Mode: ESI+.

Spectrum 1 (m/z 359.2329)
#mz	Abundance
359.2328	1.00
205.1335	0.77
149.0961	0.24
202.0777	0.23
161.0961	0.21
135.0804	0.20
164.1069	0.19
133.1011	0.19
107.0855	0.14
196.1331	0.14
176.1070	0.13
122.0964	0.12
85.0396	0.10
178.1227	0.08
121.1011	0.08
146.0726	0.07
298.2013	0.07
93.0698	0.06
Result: Composition C21H31N2O3+; not identified further. Estimated probability 0.93. It comes off at 5.0 min.
Peak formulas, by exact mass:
85.0396 C3H5N2O+
93.0698 C7H9+
107.0855 C8H11+
122.0964 C8H12N+
133.1011 C10H13+
135.0804 C9H11O+
149.0961 C10H13O+
161.0961 C11H13O+
164.1069 C10H14NO+
176.1070 C11H14NO+
178.1227 C11H16NO+
196.1331 C11H18NO2+
205.1335 C12H17N2O+
359.2328 C21H31N2O3+ precursor

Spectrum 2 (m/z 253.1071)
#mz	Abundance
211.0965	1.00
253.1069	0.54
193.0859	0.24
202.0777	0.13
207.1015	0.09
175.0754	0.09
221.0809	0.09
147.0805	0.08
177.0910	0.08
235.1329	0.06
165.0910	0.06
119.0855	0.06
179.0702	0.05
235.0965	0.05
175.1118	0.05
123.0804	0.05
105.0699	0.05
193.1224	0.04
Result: Composition C13H17O5+; not identified further. Estimated probability 1.00. It comes off at 5.0 min.
Peak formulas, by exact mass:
105.0699 C8H9+
119.0855 C9H11+
147.0805 C10H11O+
165.0910 C10H13O2+ (C3H4O3 lost)
175.0754 C11H11O2+ (C2H6O3 lost)
175.1118 C12H15O+ (CH2O4 lost)
177.0910 C11H13O2+ (C2H4O3 lost)
179.0702 C10H11O3+ (C3H6O2 lost)
193.0859 C11H13O3+ (C2H4O2 lost)
207.1015 C12H15O3+ (CH2O2 lost)
211.0965 C11H15O4+ (C2H2O lost)
221.0809 C12H13O4+ (CH4O lost)
235.0965 C13H15O4+ (H2O lost)
253.1069 C13H17O5+ precursor

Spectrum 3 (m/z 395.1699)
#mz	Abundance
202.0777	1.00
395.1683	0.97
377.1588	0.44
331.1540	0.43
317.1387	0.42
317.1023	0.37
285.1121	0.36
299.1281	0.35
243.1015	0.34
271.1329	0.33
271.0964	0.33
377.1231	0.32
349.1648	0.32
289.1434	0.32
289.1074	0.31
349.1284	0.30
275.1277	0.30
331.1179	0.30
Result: Ion C20H27O8+, likely [M+H]+ of C20H26O8; structure open. Estimated probability 0.95. It comes off at 5.0 min.
Peak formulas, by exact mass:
243.1015 C15H15O3+
271.1329 C17H19O3+
275.1277 C16H19O4+
285.1121 C17H17O4+
289.1074 C16H17O5+
289.1434 C17H21O4+
299.1281 C18H19O4+ (C2H8O4 lost)
317.1023 C17H17O6+ (C3H10O2 lost)
317.1387 C18H21O5+ (C2H6O3 lost)
331.1179 C18H19O6+ (C2H8O2 lost)
331.1540 C19H23O5+ (CH2O2 + H2O lost)
349.1284 C18H21O7+ (C2H6O lost)
349.1648 C19H25O6+ (CH2O2 lost)
377.1588 C20H25O7+ (H2O lost)
395.1683 C20H27O8+ precursor

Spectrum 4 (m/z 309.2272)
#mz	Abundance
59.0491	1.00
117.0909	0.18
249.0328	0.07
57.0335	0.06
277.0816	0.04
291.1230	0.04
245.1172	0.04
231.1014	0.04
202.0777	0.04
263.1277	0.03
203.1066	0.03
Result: Ion C15H33O6+, likely [M+H]+ of C15H32O6; structure open. Class: Organooxygen compounds. Estimated probability 0.91. It comes off at 5.0 min.
Peak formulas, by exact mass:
57.0335 C3H5O+
59.0491 C3H7O+
117.0909 C6H13O2+
Possible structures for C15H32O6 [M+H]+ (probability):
PPG (5), CC(O)COC(C)COC(C)COC(C)COC(C)CO (0.24)
not listed (0.76)

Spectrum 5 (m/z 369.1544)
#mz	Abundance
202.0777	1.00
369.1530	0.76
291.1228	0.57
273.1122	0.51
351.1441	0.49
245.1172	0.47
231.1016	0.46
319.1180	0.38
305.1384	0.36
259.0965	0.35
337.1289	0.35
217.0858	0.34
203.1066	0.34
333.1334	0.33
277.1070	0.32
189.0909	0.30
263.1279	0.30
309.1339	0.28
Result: Ion C18H25O8+, likely [M+H]+ of C18H24O8; structure open. Estimated probability 0.89. It comes off at 5.0 min.
Peak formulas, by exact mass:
189.0909 C12H13O2+
203.1066 C13H15O2+
217.0858 C13H13O3+
231.1016 C14H15O3+
245.1172 C15H17O3+
259.0965 C15H15O4+
263.1279 C15H19O4+
273.1122 C16H17O4+ (C2H8O4 lost)
277.1070 C15H17O5+ (C3H8O3 lost)
291.1228 C16H19O5+ (C2H6O3 lost)
305.1384 C17H21O5+ (CH2O2 + H2O lost)
309.1339 C16H21O6+ (C2H4O2 lost)
319.1180 C17H19O6+ (CH6O2 lost)
333.1334 C18H21O6+ (2 H2O lost)
337.1289 C17H21O7+ (CH4O lost)
351.1441 C18H23O7+ (H2O lost)
369.1530 C18H25O8+ precursor

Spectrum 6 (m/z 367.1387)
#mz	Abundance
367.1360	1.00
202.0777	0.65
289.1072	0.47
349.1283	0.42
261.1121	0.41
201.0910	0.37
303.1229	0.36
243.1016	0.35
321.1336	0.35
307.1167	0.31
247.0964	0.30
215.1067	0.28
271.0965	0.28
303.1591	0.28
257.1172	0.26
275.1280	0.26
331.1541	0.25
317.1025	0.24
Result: Unknown. It comes off at 5.0 min.

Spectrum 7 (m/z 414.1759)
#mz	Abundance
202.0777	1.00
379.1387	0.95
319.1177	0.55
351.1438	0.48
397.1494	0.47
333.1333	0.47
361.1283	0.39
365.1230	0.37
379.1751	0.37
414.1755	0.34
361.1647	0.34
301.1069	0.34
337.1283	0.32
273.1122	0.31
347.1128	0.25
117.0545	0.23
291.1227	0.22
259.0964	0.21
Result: Ion C19H28NO9+, likely [M+NH4]+ of C19H24O9; structure open. Estimated probability 0.97. It comes off at 5.0 min.
Peak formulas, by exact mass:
117.0545 C5H9O3+
273.1122 C16H17O4+
291.1227 C16H19O5+
301.1069 C17H17O5+
319.1177 C17H19O6+ (C2H9NO3 lost)
333.1333 C18H21O6+ (CH7NO3 lost)
337.1283 C17H21O7+ (C2H7NO2 lost)
347.1128 C18H19O7+ (CH9NO2 lost)
351.1438 C18H23O7+ (CH5NO2 lost)
361.1283 C19H21O7+ (2 H2O + NH3 lost)
365.1230 C18H21O8+ (CH7NO lost)
379.1387 C19H23O8+ (H2O + NH3 lost)
397.1494 C19H25O9+ (NH3 lost)
414.1755 C19H28NO9+ precursor

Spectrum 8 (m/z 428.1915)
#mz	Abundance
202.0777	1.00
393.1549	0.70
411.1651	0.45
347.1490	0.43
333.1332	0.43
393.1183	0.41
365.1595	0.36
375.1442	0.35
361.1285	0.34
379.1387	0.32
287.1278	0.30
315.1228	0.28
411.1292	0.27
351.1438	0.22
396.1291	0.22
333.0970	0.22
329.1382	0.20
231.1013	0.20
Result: Ion C20H30NO9+, likely [M+NH4]+ of C20H26O9; structure open. Estimated probability 0.94. It comes off at 5.0 min.
Peak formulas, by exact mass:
231.1013 C14H15O3+
287.1278 C17H19O4+
315.1228 C18H19O5+
329.1382 C19H21O5+ (CH9NO4 lost)
333.0970 C17H17O7+ (C3H13NO2 lost)
333.1332 C18H21O6+ (C2H9NO3 lost)
347.1490 C19H23O6+ (CH7NO3 lost)
351.1438 C18H23O7+ (C2H7NO2 lost)
361.1285 C19H21O7+ (CH9NO2 lost)
365.1595 C19H25O7+ (CH5NO2 lost)
375.1442 C20H23O7+ (2 H2O + NH3 lost)
379.1387 C19H23O8+ (CH7NO lost)
393.1549 C20H25O8+ (H2O + NH3 lost)
411.1651 C20H27O9+ (NH3 lost)

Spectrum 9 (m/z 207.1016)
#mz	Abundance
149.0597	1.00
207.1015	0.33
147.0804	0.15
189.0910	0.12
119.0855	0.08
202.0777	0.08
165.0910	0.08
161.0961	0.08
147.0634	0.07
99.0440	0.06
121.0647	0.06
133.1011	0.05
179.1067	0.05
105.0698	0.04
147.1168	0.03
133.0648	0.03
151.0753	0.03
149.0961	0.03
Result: Composition C12H15O3+; not identified further. Estimated probability 0.99. It comes off at 5.0 min.
Peak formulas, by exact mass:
99.0440 C5H7O2+
119.0855 C9H11+ (C3H4O3 lost)
121.0647 C8H9O+ (C4H6O2 lost)
133.1011 C10H13+ (C2H2O3 lost)
147.0804 C10H11O+ (C2H4O2 lost)
149.0597 C9H9O2+ (C3H6O lost)
161.0961 C11H13O+ (CH2O2 lost)
165.0910 C10H13O2+ (C2H2O lost)
179.1067 C11H15O2+ (CO lost)
189.0910 C12H13O2+ (H2O lost)
207.1015 C12H15O3+ precursor

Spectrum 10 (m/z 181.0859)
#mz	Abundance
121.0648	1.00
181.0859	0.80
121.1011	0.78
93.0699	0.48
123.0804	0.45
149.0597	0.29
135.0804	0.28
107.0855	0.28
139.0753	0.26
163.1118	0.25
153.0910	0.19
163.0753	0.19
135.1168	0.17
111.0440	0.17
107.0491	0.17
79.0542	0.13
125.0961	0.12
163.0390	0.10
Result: Composition C10H13O3+; not identified further. Estimated probability 1.00. It comes off at 5.0 min.
Peak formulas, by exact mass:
79.0542 C6H7+
93.0699 C7H9+ (C3H4O3 lost)
107.0491 C7H7O+ (C3H6O2 lost)
107.0855 C8H11+ (C2H2O3 lost)
111.0440 C6H7O2+ (C4H6O lost)
121.0648 C8H9O+ (C2H4O2 lost)
125.0961 C8H13O+ (C2O2 lost)
135.0804 C9H11O+ (CH2O2 lost)
139.0753 C8H11O2+ (C2H2O lost)
149.0597 C9H9O2+ (CH4O lost)
153.0910 C9H13O2+ (CO lost)
163.0753 C10H11O2+ (H2O lost)
181.0859 C10H13O3+ precursor

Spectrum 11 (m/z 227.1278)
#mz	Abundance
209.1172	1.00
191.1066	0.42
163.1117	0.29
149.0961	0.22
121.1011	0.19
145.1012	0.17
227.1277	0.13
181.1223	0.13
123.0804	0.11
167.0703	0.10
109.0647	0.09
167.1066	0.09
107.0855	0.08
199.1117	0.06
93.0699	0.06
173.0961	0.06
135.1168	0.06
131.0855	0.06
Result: Ion C12H19O4+, likely [M+H]+ of C12H18O4; structure open. Estimated probability 0.96. It comes off at 5.0 min.
Peak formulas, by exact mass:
93.0699 C7H9+
107.0855 C8H11+
109.0647 C7H9O+
131.0855 C10H11+ (C2H8O4 lost)
135.1168 C10H15+ (C2H4O4 lost)
145.1012 C11H13+ (CH6O4 lost)
149.0961 C10H13O+ (C2H6O3 lost)
163.1117 C11H15O+ (CH2O2 + H2O lost)
167.0703 C9H11O3+ (C3H8O lost)
167.1066 C10H15O2+ (C2H4O2 lost)
173.0961 C12H13O+ (3 H2O lost)
181.1223 C11H17O2+ (CH2O2 lost)
191.1066 C12H15O2+ (2 H2O lost)
209.1172 C12H17O3+ (H2O lost)
227.1277 C12H19O4+ precursor

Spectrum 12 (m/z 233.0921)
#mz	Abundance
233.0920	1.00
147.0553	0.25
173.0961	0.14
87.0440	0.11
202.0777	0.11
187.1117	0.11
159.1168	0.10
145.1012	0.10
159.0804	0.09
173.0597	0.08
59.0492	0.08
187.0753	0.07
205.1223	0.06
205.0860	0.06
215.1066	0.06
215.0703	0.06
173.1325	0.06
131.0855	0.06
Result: Ion C12H13N2O3+, likely [M+H]+ of C12H12N2O3; structure open. Estimated probability 0.95. It comes off at 5.1 min.
Peak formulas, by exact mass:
59.0492 C3H7O+
87.0440 C4H7O2+
131.0855 C10H11+
145.1012 C11H13+ (CN2O3 lost)
147.0553 C8H7N2O+ (C4H6O2 lost)
159.0804 C11H11O+ (CH2N2O2 lost)
173.0597 C11H9O2+ (CH4N2O lost)
233.0920 C12H13N2O3+ precursor

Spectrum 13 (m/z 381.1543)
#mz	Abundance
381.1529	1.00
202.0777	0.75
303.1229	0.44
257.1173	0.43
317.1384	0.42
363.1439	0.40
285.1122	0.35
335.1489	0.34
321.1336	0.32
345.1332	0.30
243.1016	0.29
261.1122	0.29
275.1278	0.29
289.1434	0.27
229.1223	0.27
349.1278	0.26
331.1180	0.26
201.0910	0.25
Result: Composition C19H25O8+; not identified further. Estimated probability 1.00. It comes off at 5.1 min.
Peak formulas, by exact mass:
201.0910 C13H13O2+
229.1223 C15H17O2+
243.1016 C15H15O3+
257.1173 C16H17O3+
261.1122 C15H17O4+
275.1278 C16H19O4+
285.1122 C17H17O4+ (C2H8O4 lost)
289.1434 C17H21O4+ (C2H4O4 lost)
303.1229 C17H19O5+ (C2H6O3 lost)
317.1384 C18H21O5+ (CH2O2 + H2O lost)
321.1336 C17H21O6+ (C2H4O2 lost)
331.1180 C18H19O6+ (CH6O2 lost)
335.1489 C18H23O6+ (CH2O2 lost)
345.1332 C19H21O6+ (2 H2O lost)
349.1278 C18H21O7+ (CH4O lost)
363.1439 C19H23O7+ (H2O lost)
381.1529 C19H25O8+ precursor

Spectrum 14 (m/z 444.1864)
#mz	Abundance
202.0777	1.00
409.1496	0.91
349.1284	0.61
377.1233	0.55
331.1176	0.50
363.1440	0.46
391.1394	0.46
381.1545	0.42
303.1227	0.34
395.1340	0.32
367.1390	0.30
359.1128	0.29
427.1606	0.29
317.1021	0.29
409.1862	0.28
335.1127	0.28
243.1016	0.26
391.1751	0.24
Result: Composition C20H30NO10+; not identified further. Estimated probability 0.99. It comes off at 5.1 min.
Peak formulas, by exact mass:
243.1016 C15H15O3+
303.1227 C17H19O5+
317.1021 C17H17O6+
331.1176 C18H19O6+
335.1127 C17H19O7+
349.1284 C18H21O7+ (C2H9NO3 lost)
359.1128 C19H19O7+ (CH11NO3 lost)
363.1440 C19H23O7+ (CH7NO3 lost)
367.1390 C18H23O8+ (C2H7NO2 lost)
377.1233 C19H21O8+ (CH9NO2 lost)
381.1545 C19H25O8+ (CH5NO2 lost)
391.1394 C20H23O8+ (2 H2O + NH3 lost)
395.1340 C19H23O9+ (CH7NO lost)
409.1496 C20H25O9+ (H2O + NH3 lost)
427.1606 C20H27O10+ (NH3 lost)

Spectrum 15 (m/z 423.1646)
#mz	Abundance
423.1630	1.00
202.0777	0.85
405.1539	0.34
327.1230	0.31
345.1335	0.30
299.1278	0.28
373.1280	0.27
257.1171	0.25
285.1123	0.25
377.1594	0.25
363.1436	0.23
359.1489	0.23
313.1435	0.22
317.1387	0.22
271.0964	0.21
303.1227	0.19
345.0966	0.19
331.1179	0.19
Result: Composition C21H27O9+; not identified further. Estimated probability 0.99. It comes off at 5.1 min.
Peak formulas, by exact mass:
257.1171 C16H17O3+
271.0964 C16H15O4+
285.1123 C17H17O4+
299.1278 C18H19O4+
303.1227 C17H19O5+
313.1435 C19H21O4+
317.1387 C18H21O5+
327.1230 C19H19O5+ (C2H8O4 lost)
331.1179 C18H19O6+ (C3H8O3 lost)
345.0966 C18H17O7+ (C3H10O2 lost)
345.1335 C19H21O6+ (C2H6O3 lost)
359.1489 C20H23O6+ (CH2O2 + H2O lost)
363.1436 C19H23O7+ (C2H4O2 lost)
373.1280 C20H21O7+ (CH6O2 lost)
377.1594 C20H25O7+ (CH2O2 lost)
405.1539 C21H25O8+ (H2O lost)
423.1630 C21H27O9+ precursor

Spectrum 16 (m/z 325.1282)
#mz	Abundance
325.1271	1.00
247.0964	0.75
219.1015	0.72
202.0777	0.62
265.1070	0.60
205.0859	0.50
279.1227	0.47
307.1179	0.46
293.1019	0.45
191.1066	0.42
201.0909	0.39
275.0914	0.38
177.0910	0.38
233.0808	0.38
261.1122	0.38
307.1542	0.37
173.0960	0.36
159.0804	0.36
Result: Composition C16H21O7+; not identified further. Estimated probability 1.00. It comes off at 5.1 min.
Peak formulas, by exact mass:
159.0804 C11H11O+
173.0960 C12H13O+
177.0910 C11H13O2+
191.1066 C12H15O2+
201.0909 C13H13O2+
205.0859 C12H13O3+
219.1015 C13H15O3+
233.0808 C13H13O4+ (C3H8O3 lost)
247.0964 C14H15O4+ (C2H6O3 lost)
261.1122 C15H17O4+ (CH2O2 + H2O lost)
265.1070 C14H17O5+ (C2H4O2 lost)
275.0914 C15H15O5+ (CH6O2 lost)
279.1227 C15H19O5+ (CH2O2 lost)
293.1019 C15H17O6+ (CH4O lost)
307.1179 C16H19O6+ (H2O lost)
325.1271 C16H21O7+ precursor

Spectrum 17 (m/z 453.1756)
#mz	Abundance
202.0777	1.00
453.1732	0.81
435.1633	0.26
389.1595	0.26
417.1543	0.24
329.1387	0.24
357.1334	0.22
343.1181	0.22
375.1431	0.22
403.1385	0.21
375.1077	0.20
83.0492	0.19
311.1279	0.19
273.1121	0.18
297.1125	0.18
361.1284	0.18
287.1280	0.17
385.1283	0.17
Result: Composition C22H29O10+; not identified further. Estimated probability 0.93. It comes off at 5.1 min.
Peak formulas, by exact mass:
83.0492 C5H7O+
273.1121 C16H17O4+
287.1280 C17H19O4+
311.1279 C19H19O4+
329.1387 C19H21O5+
343.1181 C19H19O6+
357.1334 C20H21O6+ (C2H8O4 lost)
361.1284 C19H21O7+ (C3H8O3 lost)
375.1077 C19H19O8+ (C3H10O2 lost)
375.1431 C20H23O7+ (C2H6O3 lost)
385.1283 C21H21O7+ (CH8O3 lost)
389.1595 C21H25O7+ (CH2O2 + H2O lost)
403.1385 C21H23O8+ (CH6O2 lost)
417.1543 C22H25O8+ (2 H2O lost)
453.1732 C22H29O10+ precursor

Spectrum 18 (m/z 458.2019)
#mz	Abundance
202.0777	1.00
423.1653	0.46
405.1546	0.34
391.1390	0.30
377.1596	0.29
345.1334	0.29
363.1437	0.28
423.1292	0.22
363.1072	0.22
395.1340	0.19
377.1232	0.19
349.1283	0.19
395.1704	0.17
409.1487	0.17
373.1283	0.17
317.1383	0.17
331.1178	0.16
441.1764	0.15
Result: Ion C21H32NO10+, likely [M+NH4]+ of C21H28O10; structure open. Estimated probability 0.93. It comes off at 5.1 min.
Peak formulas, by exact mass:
317.1383 C18H21O5+
331.1178 C18H19O6+
345.1334 C19H21O6+
349.1283 C18H21O7+
363.1072 C18H19O8+ (C3H13NO2 lost)
363.1437 C19H23O7+ (C2H9NO3 lost)
373.1283 C20H21O7+ (CH11NO3 lost)
377.1232 C19H21O8+ (C2H11NO2 lost)
377.1596 C20H25O7+ (CH7NO3 lost)
391.1390 C20H23O8+ (CH9NO2 lost)
395.1340 C19H23O9+ (C2H9NO lost)
395.1704 C20H27O8+ (CH5NO2 lost)
405.1546 C21H25O8+ (2 H2O + NH3 lost)
409.1487 C20H25O9+ (CH7NO lost)
423.1653 C21H27O9+ (H2O + NH3 lost)
441.1764 C21H29O10+ (NH3 lost)

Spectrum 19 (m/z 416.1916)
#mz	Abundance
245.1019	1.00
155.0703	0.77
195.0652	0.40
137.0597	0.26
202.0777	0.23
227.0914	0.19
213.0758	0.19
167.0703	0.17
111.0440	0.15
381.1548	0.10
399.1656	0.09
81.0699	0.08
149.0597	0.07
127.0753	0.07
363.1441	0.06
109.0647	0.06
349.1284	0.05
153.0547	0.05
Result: Ion C19H30NO9+, likely [M+NH4]+ of C19H26O9; structure open. Estimated probability 0.99. It comes off at 5.2 min.
Peak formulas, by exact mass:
81.0699 C6H9+
109.0647 C7H9O+
111.0440 C6H7O2+
127.0753 C7H11O2+
137.0597 C8H9O2+
149.0597 C9H9O2+
153.0547 C8H9O3+
155.0703 C8H11O3+
167.0703 C9H11O3+
195.0652 C10H11O4+
213.0758 C10H13O5+
227.0914 C11H15O5+
245.1019 C11H17O6+
349.1284 C18H21O7+ (CH9NO2 lost)
363.1441 C19H23O7+ (2 H2O + NH3 lost)
381.1548 C19H25O8+ (H2O + NH3 lost)
399.1656 C19H27O9+ (NH3 lost)

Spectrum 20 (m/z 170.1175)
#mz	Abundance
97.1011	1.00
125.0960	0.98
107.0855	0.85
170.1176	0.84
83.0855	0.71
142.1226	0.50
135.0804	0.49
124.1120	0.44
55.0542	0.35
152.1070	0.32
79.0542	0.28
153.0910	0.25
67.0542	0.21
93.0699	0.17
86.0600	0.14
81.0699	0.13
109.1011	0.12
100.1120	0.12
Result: Composition C9H16NO2+; not identified further. May be an in-source fragment. Estimated probability 1.00. It comes off at 5.2 min.
Peak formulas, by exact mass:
55.0542 C4H7+
67.0542 C5H7+
79.0542 C6H7+ (C3H9NO2 lost)
81.0699 C6H9+ (C3H7NO2 lost)
83.0855 C6H11+ (C3H5NO2 lost)
86.0600 C4H8NO+ (C5H8O lost)
93.0699 C7H9+ (C2H7NO2 lost)
97.1011 C7H13+ (C2H3NO2 lost)
100.1120 C6H14N+ (C3H2O2 lost)
107.0855 C8H11+ (CH5NO2 lost)
109.1011 C8H13+ (CH3NO2 lost)
124.1120 C8H14N+ (CH2O2 lost)
125.0960 C8H13O+ (CH3NO lost)
135.0804 C9H11O+ (H2O + NH3 lost)
142.1226 C8H16NO+ (CO lost)
152.1070 C9H14NO+ (H2O lost)
153.0910 C9H13O2+ (NH3 lost)
170.1176 C9H16NO2+ precursor

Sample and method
Mass spectrometer: Orbitrap Exploris 120
Preparation in this study: Positive mode LC-MS/MS on an Orbitrap Exploris 120, data-dependent MS2 acquisition.
This injection: method: positive mode, MS2, Orbitrap Exploris 120; material: algal extract mixed with marine dissolved organic matter
Data set: DOM Interlab LCMS Study - Lab 19
